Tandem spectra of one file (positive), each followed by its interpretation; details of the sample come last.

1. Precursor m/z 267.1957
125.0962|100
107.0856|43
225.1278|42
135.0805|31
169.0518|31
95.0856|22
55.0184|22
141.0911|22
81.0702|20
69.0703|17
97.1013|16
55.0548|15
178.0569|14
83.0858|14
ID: Ion formula C16H27O3+; adduct and structure open. Estimated probability 0.99. It comes off at 4.8 min.
Assigned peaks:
- 141.0911: C8H13O2+
- 135.0805: C9H11O+
- 107.0856: C8H11+
- 97.1013: C7H13+
- 95.0856: C7H11+
- 83.0858: C6H11+
- 81.0702: C6H9+
- 69.0703: C5H9+
- 55.0548: C4H7+
- 55.0184: C3H3O+

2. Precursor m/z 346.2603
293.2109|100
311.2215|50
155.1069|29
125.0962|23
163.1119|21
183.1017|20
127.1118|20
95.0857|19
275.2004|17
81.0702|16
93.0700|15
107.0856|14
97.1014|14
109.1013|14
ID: Likely formula C18H32O5 ([M+NH4]+, ion C18H36NO5+). Likely class: Fatty Acyls. Estimated probability 0.93. It comes off at 4.5 min.
Assigned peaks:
- 311.2215: C18H31O4+
- 293.2109: C18H29O3+
- 275.2004: C18H27O2+
- 183.1017: C10H15O3+
- 163.1119: C11H15O+
- 155.1069: C9H15O2+
- 127.1118: C8H15O+
- 109.1013: C8H13+
- 107.0856: C8H11+
- 97.1014: C7H13+
- 95.0857: C7H11+
- 93.0700: C7H9+
- 81.0702: C6H9+

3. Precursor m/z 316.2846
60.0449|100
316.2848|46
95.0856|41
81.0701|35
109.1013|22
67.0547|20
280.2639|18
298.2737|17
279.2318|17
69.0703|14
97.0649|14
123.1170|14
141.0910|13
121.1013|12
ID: Ion formula C18H38NO3+; adduct and structure open. Estimated probability 0.99. It comes off at 4.8 min.
Assigned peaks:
- 316.2848: precursor
- 298.2737: C18H36NO2+
- 280.2639: C18H34NO+
- 141.0910: C8H13O2+
- 123.1170: C9H15+
- 109.1013: C8H13+
- 97.0649: C6H9O+
- 95.0856: C7H11+
- 81.0701: C6H9+
- 69.0703: C5H9+
- 67.0547: C5H7+
- 60.0449: C2H6NO+

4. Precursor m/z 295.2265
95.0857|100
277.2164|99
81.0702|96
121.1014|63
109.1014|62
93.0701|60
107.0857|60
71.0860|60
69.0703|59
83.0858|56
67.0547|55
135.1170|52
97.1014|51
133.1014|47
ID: Ion formula C18H31O3+; adduct and structure open. Estimated probability 1.00. It comes off at 5.2 min.
Assigned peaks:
- 277.2164: C18H29O2+
- 135.1170: C10H15+
- 109.1014: C8H13+
- 107.0857: C8H11+
- 97.1014: C7H13+
- 95.0857: C7H11+
- 93.0701: C7H9+
- 83.0858: C6H11+
- 81.0702: C6H9+
- 71.0860: C5H11+
- 69.0703: C5H9+
- 67.0547: C5H7+

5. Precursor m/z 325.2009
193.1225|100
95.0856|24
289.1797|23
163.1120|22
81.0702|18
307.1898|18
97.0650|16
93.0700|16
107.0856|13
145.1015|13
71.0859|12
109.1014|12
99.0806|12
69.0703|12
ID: Likely formula C18H28O5 ([M+H]+, ion C18H29O5+). Estimated probability 0.75. It comes off at 4.6 min.
Assigned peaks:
- 307.1898: C18H27O4+
- 289.1797: C18H25O3+
- 193.1225: C12H17O2+
- 163.1120: C11H15O+
- 145.1015: C11H13+
- 109.1014: C8H13+
- 107.0856: C8H11+
- 99.0806: C6H11O+
- 97.0650: C6H9O+
- 95.0856: C7H11+
- 93.0700: C7H9+
- 81.0702: C6H9+
- 71.0859: C5H11+
- 69.0703: C5H9+

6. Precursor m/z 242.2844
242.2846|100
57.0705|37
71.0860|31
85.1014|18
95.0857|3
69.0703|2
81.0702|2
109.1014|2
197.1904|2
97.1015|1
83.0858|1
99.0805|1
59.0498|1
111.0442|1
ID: Ion formula C16H36N+; adduct and structure open. Likely class: Organonitrogen compounds. Estimated probability 1.00. It comes off at 5.1 min.
Assigned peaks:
- 242.2846: precursor
- 85.1014: C6H13+
- 71.0860: C5H11+
- 69.0703: C5H9+
- 57.0705: C4H9+

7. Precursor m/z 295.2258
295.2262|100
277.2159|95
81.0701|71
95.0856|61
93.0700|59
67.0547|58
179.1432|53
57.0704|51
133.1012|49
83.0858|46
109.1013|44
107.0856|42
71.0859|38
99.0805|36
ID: Ion formula C18H31O3+; adduct and structure open. Estimated probability 1.00. It comes off at 4.9 min.
Assigned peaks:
- 295.2262: precursor
- 277.2159: C18H29O2+
- 179.1432: C12H19O+
- 109.1013: C8H13+
- 107.0856: C8H11+
- 99.0805: C6H11O+
- 95.0856: C7H11+
- 93.0700: C7H9+
- 83.0858: C6H11+
- 81.0701: C6H9+
- 71.0859: C5H11+
- 67.0547: C5H7+
- 57.0704: C4H9+

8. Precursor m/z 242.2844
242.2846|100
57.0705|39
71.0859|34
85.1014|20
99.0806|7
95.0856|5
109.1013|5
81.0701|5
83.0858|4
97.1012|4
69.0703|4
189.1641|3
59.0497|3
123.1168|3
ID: Ion formula C16H36N+; adduct and structure open. Likely class: Organonitrogen compounds. Estimated probability 1.00. It comes off at 5.0 min.
Assigned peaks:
- 242.2846: precursor
- 97.1012: C7H13+
- 85.1014: C6H13+
- 83.0858: C6H11+
- 71.0859: C5H11+
- 69.0703: C5H9+
- 57.0705: C4H9+

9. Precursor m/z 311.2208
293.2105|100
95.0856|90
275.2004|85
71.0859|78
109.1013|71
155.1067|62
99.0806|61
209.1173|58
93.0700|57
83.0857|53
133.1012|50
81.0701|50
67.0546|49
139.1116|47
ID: Ion formula C18H31O4+; adduct and structure open. Estimated probability 1.00. It comes off at 4.6 min.
Assigned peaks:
- 293.2105: C18H29O3+
- 275.2004: C18H27O2+
- 209.1173: C12H17O3+
- 155.1067: C9H15O2+
- 139.1116: C9H15O+
- 109.1013: C8H13+
- 99.0806: C6H11O+
- 95.0856: C7H11+
- 93.0700: C7H9+
- 83.0857: C6H11+
- 81.0701: C6H9+
- 71.0859: C5H11+
- 67.0546: C5H7+

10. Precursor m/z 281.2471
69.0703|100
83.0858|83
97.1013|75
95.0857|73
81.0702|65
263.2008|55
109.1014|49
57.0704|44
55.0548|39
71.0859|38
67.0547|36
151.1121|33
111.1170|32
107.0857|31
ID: Ion formula C18H33O2+; adduct and structure open. Likely class: Fatty Acyls. Estimated probability 1.00. It comes off at 4.9 min.
Assigned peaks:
- 151.1121: C10H15O+
- 111.1170: C8H15+
- 109.1014: C8H13+
- 107.0857: C8H11+
- 97.1013: C7H13+
- 95.0857: C7H11+
- 83.0858: C6H11+
- 81.0702: C6H9+
- 71.0859: C5H11+
- 69.0703: C5H9+
- 67.0547: C5H7+
- 57.0704: C4H9+
- 55.0548: C4H7+

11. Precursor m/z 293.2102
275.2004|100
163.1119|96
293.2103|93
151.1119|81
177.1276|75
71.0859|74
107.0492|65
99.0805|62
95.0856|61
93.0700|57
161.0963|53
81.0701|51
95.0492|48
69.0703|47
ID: Ion formula C18H29O3+; adduct and structure open. Estimated probability 1.00. It comes off at 4.6 min.
Assigned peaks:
- 293.2103: precursor
- 275.2004: C18H27O2+
- 177.1276: C12H17O+
- 163.1119: C11H15O+
- 161.0963: C11H13O+
- 151.1119: C10H15O+
- 107.0492: C7H7O+
- 99.0805: C6H11O+
- 95.0856: C7H11+
- 95.0492: C6H7O+
- 93.0700: C7H9+
- 81.0701: C6H9+
- 71.0859: C5H11+
- 69.0703: C5H9+

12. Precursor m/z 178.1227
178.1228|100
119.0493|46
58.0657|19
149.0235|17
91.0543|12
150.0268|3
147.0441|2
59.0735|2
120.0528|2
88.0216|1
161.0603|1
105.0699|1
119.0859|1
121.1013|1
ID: Likely formula C11H16NO ([M]+, ion C11H16NO+). Estimated probability 0.90. It comes off at 4.7 min.
Possible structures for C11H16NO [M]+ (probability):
- (2-formylphenyl)methyl-trimethylazanium, C[N+](C)(C)Cc1ccccc1C=O: 30%
- (3-formylphenyl)methyl-trimethylazanium, C[N+](C)(C)Cc1cccc(C=O)c1: 25%
- trimethyl(phenacyl)azanium, C[N+](C)(C)CC(=O)c1ccccc1: 9%
- something else: 36%
Assigned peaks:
- 178.1228: precursor
- 119.0493: C8H7O+
- 91.0543: C7H7+
- 58.0657: C3H8N+

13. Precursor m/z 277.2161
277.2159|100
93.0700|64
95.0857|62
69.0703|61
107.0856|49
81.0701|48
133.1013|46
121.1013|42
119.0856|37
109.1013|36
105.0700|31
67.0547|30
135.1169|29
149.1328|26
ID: Ion formula C18H29O2+; adduct and structure open. Estimated probability 1.00. It comes off at 4.9 min.
Assigned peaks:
- 277.2159: precursor
- 149.1328: C11H17+
- 135.1169: C10H15+
- 119.0856: C9H11+
- 109.1013: C8H13+
- 107.0856: C8H11+
- 105.0700: C8H9+
- 95.0857: C7H11+
- 93.0700: C7H9+
- 81.0701: C6H9+
- 69.0703: C5H9+
- 67.0547: C5H7+

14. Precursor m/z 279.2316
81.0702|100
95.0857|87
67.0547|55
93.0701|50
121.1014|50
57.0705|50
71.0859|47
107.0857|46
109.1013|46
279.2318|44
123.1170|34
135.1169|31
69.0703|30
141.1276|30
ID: Ion formula C18H31O2+; adduct and structure open. Likely class: Fatty Acyls. Estimated probability 1.00. It comes off at 5.1 min.
Assigned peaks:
- 279.2318: precursor
- 141.1276: C9H17O+
- 135.1169: C10H15+
- 123.1170: C9H15+
- 109.1013: C8H13+
- 107.0857: C8H11+
- 95.0857: C7H11+
- 93.0701: C7H9+
- 81.0702: C6H9+
- 71.0859: C5H11+
- 69.0703: C5H9+
- 67.0547: C5H7+
- 57.0705: C4H9+

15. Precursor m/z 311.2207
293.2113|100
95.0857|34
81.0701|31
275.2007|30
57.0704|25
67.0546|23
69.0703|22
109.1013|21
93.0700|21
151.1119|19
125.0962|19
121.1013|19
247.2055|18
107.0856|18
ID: Ion formula C18H31O4+; adduct and structure open. Estimated probability 1.00. It comes off at 5.1 min.
Assigned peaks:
- 293.2113: C18H29O3+
- 275.2007: C18H27O2+
- 247.2055: C17H27O+
- 151.1119: C10H15O+
- 109.1013: C8H13+
- 107.0856: C8H11+
- 95.0857: C7H11+
- 93.0700: C7H9+
- 81.0701: C6H9+
- 69.0703: C5H9+
- 67.0546: C5H7+
- 57.0704: C4H9+

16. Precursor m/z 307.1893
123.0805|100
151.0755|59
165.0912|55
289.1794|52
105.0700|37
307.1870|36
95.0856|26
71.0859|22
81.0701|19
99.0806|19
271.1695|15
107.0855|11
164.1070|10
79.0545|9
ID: Ion formula C18H27O4+; adduct and structure open. Estimated probability 1.00. It comes off at 5.0 min.
Assigned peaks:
- 289.1794: C18H25O3+
- 271.1695: C18H23O2+
- 165.0912: C10H13O2+
- 151.0755: C9H11O2+
- 107.0855: C8H11+
- 105.0700: C8H9+
- 99.0806: C6H11O+
- 95.0856: C7H11+
- 81.0701: C6H9+
- 79.0545: C6H7+
- 71.0859: C5H11+

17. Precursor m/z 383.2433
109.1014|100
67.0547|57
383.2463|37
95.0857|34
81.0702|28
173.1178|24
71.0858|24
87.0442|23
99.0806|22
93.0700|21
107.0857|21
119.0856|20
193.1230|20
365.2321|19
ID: Tentative composition C21H35O6+. Estimated probability 0.76. It comes off at 4.7 min.
Assigned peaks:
- 383.2463: precursor
- 365.2321: C21H33O5+
- 193.1230: C12H17O2+
- 173.1178: C9H17O3+
- 119.0856: C9H11+
- 109.1014: C8H13+
- 107.0857: C8H11+
- 99.0806: C6H11O+
- 95.0857: C7H11+
- 93.0700: C7H9+
- 87.0442: C4H7O2+
- 81.0702: C6H9+
- 71.0858: C5H11+
- 67.0547: C5H7+

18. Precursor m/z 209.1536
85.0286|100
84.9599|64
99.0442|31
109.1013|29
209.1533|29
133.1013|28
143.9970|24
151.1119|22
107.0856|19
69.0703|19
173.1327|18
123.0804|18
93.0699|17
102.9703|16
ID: Ion formula C13H21O2+; adduct and structure open. Estimated probability 1.00. It comes off at 4.8 min.
Assigned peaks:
- 209.1533: precursor
- 173.1327: C13H17+
- 151.1119: C10H15O+
- 109.1013: C8H13+
- 107.0856: C8H11+
- 99.0442: C5H7O2+
- 93.0699: C7H9+
- 85.0286: C4H5O2+
- 69.0703: C5H9+

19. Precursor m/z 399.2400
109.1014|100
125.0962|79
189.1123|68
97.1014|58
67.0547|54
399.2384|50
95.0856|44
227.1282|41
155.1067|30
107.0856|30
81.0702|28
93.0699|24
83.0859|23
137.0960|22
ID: Ion formula C21H35O7+; adduct and structure open. Estimated probability 0.94. It comes off at 4.6 min.
Assigned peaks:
- 399.2384: precursor
- 227.1282: C12H19O4+
- 189.1123: C9H17O4+
- 155.1067: C9H15O2+
- 137.0960: C9H13O+
- 109.1014: C8H13+
- 107.0856: C8H11+
- 97.1014: C7H13+
- 95.0856: C7H11+
- 93.0699: C7H9+
- 83.0859: C6H11+
- 81.0702: C6H9+
- 67.0547: C5H7+

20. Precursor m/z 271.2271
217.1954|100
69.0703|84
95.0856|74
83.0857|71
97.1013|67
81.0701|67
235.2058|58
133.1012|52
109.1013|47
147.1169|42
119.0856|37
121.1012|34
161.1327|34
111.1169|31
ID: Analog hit: 16-hydroxypalmitic acid | O=C(O)CCCCCCCCCCCCCCCO | [M+H]+ | delta -2.0157 | -H2. Ion C16H31O3+, neutral C16H30O3. Probably two fewer hydrogens (one more ring or double bond); the site is not known. The link is tentative. It comes off at 5.0 min.
Assigned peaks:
- 235.2058: C16H27O+
- 217.1954: C16H25+
- 147.1169: C11H15+
- 119.0856: C9H11+
- 111.1169: C8H15+
- 109.1013: C8H13+
- 97.1013: C7H13+
- 95.0856: C7H11+
- 83.0857: C6H11+
- 81.0701: C6H9+
- 69.0703: C5H9+

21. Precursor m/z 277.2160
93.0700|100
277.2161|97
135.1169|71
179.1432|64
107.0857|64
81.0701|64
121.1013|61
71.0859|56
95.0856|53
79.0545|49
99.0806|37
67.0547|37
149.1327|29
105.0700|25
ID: Ion formula C18H29O2+; adduct and structure open. Estimated probability 1.00. It comes off at 5.3 min.
Assigned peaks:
- 277.2161: precursor
- 179.1432: C12H19O+
- 149.1327: C11H17+
- 135.1169: C10H15+
- 107.0857: C8H11+
- 105.0700: C8H9+
- 99.0806: C6H11O+
- 95.0856: C7H11+
- 93.0700: C7H9+
- 81.0701: C6H9+
- 79.0545: C6H7+
- 71.0859: C5H11+
- 67.0547: C5H7+

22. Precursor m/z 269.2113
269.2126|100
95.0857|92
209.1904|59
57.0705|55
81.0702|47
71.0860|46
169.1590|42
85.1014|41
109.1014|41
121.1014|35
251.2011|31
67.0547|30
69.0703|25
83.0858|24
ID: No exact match. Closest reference: 8-hydroxy-8-(3-octyloxiran-2-yl)octanoic acid, CCCCCCCCC1OC1C(O)CCCCCCC(=O)O ([M+H-H2O]+ 297.2424), shifted by -28.0313 (-C2H4). That gives C16H29O3+. Treat the relationship as a lead only. It comes off at 5.1 min.
Assigned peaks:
- 269.2126: precursor
- 251.2011: C16H27O2+
- 109.1014: C8H13+
- 95.0857: C7H11+
- 85.1014: C6H13+
- 83.0858: C6H11+
- 81.0702: C6H9+
- 71.0860: C5H11+
- 69.0703: C5H9+
- 67.0547: C5H7+
- 57.0705: C4H9+

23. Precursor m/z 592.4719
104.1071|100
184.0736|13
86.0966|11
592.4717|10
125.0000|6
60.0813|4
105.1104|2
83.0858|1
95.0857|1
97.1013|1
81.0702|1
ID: Lipid LPC O-24:1 (C32H66NO6P, [M+H]+), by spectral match. Double-bond position and branching are not determined. Class: ether lysophosphatidylcholine. It comes off at 5.3 min.
Assigned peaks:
- 592.4717: precursor
- 184.0736: C5H15NO4P+
- 125.0000: C2H6O4P+
- 104.1071: C5H14NO+
- 97.1013: C7H13+
- 86.0966: C5H12N+

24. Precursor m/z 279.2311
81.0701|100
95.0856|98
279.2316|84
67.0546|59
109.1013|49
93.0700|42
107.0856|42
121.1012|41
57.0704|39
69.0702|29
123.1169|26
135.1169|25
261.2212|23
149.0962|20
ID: Ion formula C18H31O2+; adduct and structure open. Likely class: Fatty Acyls. Estimated probability 1.00. It comes off at 4.9 min.
Assigned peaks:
- 279.2316: precursor
- 261.2212: C18H29O+
- 149.0962: C10H13O+
- 135.1169: C10H15+
- 123.1169: C9H15+
- 109.1013: C8H13+
- 107.0856: C8H11+
- 95.0856: C7H11+
- 93.0700: C7H9+
- 81.0701: C6H9+
- 69.0702: C5H9+
- 67.0546: C5H7+
- 57.0704: C4H9+

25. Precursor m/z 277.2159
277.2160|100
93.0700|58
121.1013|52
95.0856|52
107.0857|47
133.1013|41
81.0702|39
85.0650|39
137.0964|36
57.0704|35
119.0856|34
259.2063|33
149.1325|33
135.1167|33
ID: Ion formula C18H29O2+; adduct and structure open. Estimated probability 1.00. It comes off at 4.7 min.
Assigned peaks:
- 277.2160: precursor
- 259.2063: C18H27O+
- 149.1325: C11H17+
- 137.0964: C9H13O+
- 135.1167: C10H15+
- 119.0856: C9H11+
- 107.0857: C8H11+
- 95.0856: C7H11+
- 93.0700: C7H9+
- 85.0650: C5H9O+
- 81.0702: C6H9+
- 57.0704: C4H9+

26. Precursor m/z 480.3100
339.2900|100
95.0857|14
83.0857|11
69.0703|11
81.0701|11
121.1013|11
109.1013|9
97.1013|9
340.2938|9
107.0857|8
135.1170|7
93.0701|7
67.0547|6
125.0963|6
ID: LPE 18:1, C23H46NO7P, [M+H]+; lysophosphatidylethanolamine by its class-specific fragments. It comes off at 5.0 min.
Assigned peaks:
- 339.2900: C21H39O3+
- 135.1170: C10H15+
- 109.1013: C8H13+
- 107.0857: C8H11+
- 97.1013: C7H13+
- 95.0857: C7H11+
- 93.0701: C7H9+
- 83.0857: C6H11+
- 81.0701: C6H9+
- 69.0703: C5H9+
- 67.0547: C5H7+

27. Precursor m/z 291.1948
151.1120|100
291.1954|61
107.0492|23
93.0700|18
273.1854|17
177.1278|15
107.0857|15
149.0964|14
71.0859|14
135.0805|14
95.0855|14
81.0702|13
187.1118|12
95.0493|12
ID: Ion formula C18H27O3+; adduct and structure open. Estimated probability 1.00. It comes off at 5.0 min.
Assigned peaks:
- 291.1954: precursor
- 273.1854: C18H25O2+
- 187.1118: C13H15O+
- 177.1278: C12H17O+
- 151.1120: C10H15O+
- 149.0964: C10H13O+
- 135.0805: C9H11O+
- 107.0857: C8H11+
- 107.0492: C7H7O+
- 95.0855: C7H11+
- 95.0493: C6H7O+
- 93.0700: C7H9+
- 81.0702: C6H9+
- 71.0859: C5H11+

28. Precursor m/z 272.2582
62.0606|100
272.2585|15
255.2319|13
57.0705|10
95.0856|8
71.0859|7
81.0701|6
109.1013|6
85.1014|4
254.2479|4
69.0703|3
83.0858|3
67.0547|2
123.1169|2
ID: [M+H]+, C16H33NO2, C(CCCCCCCC)CCCCC(=O)NCCO, Myristoyl Ethanolamide [level 2] Chain, branch and double-bond positions are not determined. Belongs to Organonitrogen compounds. It comes off at 5.3 min.
Assigned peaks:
- 272.2585: precursor
- 254.2479: C16H32NO+
- 95.0856: C7H11+
- 85.1014: C6H13+
- 83.0858: C6H11+
- 81.0701: C6H9+
- 71.0859: C5H11+
- 69.0703: C5H9+
- 67.0547: C5H7+
- 62.0606: C2H8NO+
- 57.0705: C4H9+

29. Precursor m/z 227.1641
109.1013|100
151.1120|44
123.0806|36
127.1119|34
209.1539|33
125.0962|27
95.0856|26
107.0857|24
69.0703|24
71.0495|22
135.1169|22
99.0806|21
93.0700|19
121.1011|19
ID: Likely formula C13H22O3 ([M+H]+, ion C13H23O3+). Estimated probability 0.86. It comes off at 4.9 min.
Possible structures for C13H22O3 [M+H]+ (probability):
- 6,6-dimethyl-2,5,10-undecanetrione, CC(=O)CCCC(C)(C)C(=O)CCC(C)=O: 19%
- something else: 81%
Assigned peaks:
- 209.1539: C13H21O2+
- 151.1120: C10H15O+
- 135.1169: C10H15+
- 127.1119: C8H15O+
- 109.1013: C8H13+
- 107.0857: C8H11+
- 99.0806: C6H11O+
- 95.0856: C7H11+
- 93.0700: C7H9+
- 71.0495: C4H7O+
- 69.0703: C5H9+

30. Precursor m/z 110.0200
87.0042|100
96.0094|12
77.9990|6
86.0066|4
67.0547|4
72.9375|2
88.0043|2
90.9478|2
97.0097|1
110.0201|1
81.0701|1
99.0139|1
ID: No confident match or formula. It comes off at 5.2 min.

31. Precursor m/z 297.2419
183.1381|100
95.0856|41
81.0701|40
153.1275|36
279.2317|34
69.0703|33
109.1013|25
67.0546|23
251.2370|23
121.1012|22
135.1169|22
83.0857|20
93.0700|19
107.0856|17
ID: Ion formula C18H33O3+; adduct and structure open. Estimated probability 1.00. It comes off at 5.4 min.
Assigned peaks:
- 279.2317: C18H31O2+
- 251.2370: C17H31O+
- 183.1381: C11H19O2+
- 153.1275: C10H17O+
- 135.1169: C10H15+
- 109.1013: C8H13+
- 107.0856: C8H11+
- 95.0856: C7H11+
- 93.0700: C7H9+
- 83.0857: C6H11+
- 81.0701: C6H9+
- 69.0703: C5H9+
- 67.0546: C5H7+

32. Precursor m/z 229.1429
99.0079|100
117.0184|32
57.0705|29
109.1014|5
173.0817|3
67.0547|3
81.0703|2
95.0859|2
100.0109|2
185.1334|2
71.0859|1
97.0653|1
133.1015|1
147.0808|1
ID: Likely formula C12H20O4 ([M+H]+, ion C12H21O4+). Likely class: Fatty Acyls. Estimated probability 0.99. It comes off at 5.1 min.
Possible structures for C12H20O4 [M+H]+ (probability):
- bis(2-methylpropyl) (E)-but-2-enedioate, CC(C)COC(=O)C=CC(=O)OCC(C)C: 30%
- Dibutyl maleate, CCCCOC(=O)C=CC(=O)OCCCC: 29%
- bis(2-methylpropyl) 2-methylidenepropanedioate, C=C(C(=O)OCC(C)C)C(=O)OCC(C)C: 5%
- something else: 36%
Assigned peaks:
- 117.0184: C4H5O4+
- 109.1014: C8H13+
- 99.0079: C4H3O3+
- 57.0705: C4H9+

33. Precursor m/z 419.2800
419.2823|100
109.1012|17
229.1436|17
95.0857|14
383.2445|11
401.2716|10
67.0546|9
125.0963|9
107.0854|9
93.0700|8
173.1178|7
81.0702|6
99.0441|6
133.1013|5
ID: Unassigned. It comes off at 4.5 min.

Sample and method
Source: Homo sapiens
Acquired on: Q Exactive
Run details: material: arm skin; method: C18 positive ESI, Q Exactive; clinical group: healthy; extract: ethanol-water (9:1)
Data set: Amerindians UrbanizationGradient
